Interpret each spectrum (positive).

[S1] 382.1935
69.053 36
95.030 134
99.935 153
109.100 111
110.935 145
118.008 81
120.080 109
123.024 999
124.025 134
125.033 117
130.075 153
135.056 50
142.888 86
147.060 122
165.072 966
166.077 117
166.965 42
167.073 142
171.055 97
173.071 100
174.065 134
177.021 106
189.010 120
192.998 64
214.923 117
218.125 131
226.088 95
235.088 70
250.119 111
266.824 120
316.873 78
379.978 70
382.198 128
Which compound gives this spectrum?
Benperidol, O=C(CCCN1CCC(n2c(=O)[nH]c3ccccc32)CC1)c1ccc(F)cc1; C22H24FN3O2, [M+H]+. No standard was run. Class: Organooxygen compounds. Elutes at 3.6 min.
Chance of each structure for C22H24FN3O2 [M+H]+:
- Benperidol, O=C(CCCN1CCC(n2c(=O)[nH]c3ccccc32)CC1)c1ccc(F)cc1, p=1.00
- something else, p=0.00

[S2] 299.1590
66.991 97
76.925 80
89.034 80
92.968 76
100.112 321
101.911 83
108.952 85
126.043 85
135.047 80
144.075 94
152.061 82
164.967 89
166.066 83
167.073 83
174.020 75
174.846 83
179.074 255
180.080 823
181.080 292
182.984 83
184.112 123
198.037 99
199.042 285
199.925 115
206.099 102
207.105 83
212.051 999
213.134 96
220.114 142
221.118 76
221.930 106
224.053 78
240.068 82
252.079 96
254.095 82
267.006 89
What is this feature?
The ion is C18H23N2S+. Class: Benzothiazines. Elutes at 4.2 min.

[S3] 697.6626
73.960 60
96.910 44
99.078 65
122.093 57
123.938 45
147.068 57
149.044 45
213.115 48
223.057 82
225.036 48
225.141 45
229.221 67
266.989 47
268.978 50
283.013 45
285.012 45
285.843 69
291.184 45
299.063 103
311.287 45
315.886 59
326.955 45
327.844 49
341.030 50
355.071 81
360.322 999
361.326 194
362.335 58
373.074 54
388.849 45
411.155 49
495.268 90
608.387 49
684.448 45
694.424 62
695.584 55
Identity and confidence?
The ion is C44H86N2NaO2+. Another ion of the same compound would help confirm this. Elutes at 8.3 min.

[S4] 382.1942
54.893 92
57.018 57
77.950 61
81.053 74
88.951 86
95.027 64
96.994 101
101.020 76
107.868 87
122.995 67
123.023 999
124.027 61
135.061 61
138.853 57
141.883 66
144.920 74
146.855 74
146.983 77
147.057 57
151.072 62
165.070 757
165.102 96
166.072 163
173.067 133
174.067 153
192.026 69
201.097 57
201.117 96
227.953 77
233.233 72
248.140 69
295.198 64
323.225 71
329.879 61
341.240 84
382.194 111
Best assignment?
Benperidol, O=C(CCCN1CCC(n2c(=O)[nH]c3ccccc32)CC1)c1ccc(F)cc1; C22H24FN3O2, [M+H]+. No standard was run. Class: Organooxygen compounds. Elutes at 3.2 min.
Chance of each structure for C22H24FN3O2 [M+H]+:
- Benperidol, O=C(CCCN1CCC(n2c(=O)[nH]c3ccccc32)CC1)c1ccc(F)cc1, p=1.00
- something else, p=0.00

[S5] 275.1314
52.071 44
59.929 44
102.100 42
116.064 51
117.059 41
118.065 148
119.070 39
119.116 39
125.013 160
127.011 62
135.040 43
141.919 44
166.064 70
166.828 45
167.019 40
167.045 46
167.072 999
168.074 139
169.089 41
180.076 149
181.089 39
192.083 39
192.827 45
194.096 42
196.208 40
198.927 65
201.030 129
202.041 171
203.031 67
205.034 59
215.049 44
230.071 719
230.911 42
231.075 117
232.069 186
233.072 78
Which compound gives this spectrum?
chlorpheniramine, CN(C)CCC(c1ccc(Cl)cc1)c1ccccn1; C16H19ClN2, [M+H]+. No standard was run. Class: Pyridines and derivatives. Elutes at 3.4 min.
Chance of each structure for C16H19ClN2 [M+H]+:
- chlorpheniramine, CN(C)CCC(c1ccc(Cl)cc1)c1ccccn1, p=0.95
- something else, p=0.05

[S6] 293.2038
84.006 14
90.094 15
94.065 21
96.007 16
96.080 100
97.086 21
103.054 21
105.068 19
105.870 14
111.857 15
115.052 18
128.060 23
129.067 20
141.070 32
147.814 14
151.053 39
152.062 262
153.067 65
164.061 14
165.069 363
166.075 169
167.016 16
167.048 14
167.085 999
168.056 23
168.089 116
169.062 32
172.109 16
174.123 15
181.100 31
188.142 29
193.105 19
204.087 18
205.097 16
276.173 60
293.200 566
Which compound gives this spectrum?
Ion C20H25N2+, likely [M+H]+ of C20H24N2; structure open. Class: Benzene and substituted derivatives. Elutes at 4.9 min.
Chance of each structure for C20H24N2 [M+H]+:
- Aligeron, C=CCN1CCN(C(c2ccccc2)c2ccccc2)CC1, p=0.22
- 2-benzhydryl-2,7-diazaspiro[3.5]nonane, c1ccc(C(c2ccccc2)N2CC3(CCNCC3)C2)cc1, p=0.10
- 3-benzhydryl-8-methyl-3,8-diazabicyclo[3.2.1]octane, CN1C2CCC1CN(C(c1ccccc1)c1ccccc1)C2, p=0.04
- something else, p=0.64

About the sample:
Instrument: maXis
Preparation in this study: Stock compounds (10 mM DMSO) pooled per row into methanol, diluted to 10 µM; Kinetex C18 column, 7 min water-acetonitrile gradient with 0.1% formic acid; Bruker maXis qTOF, positive ESI, data-dependent MS/MS.
This injection: run type: standard; extract: methanol; dose: 10 µM
Study: NIH Pharmacologically Active Library
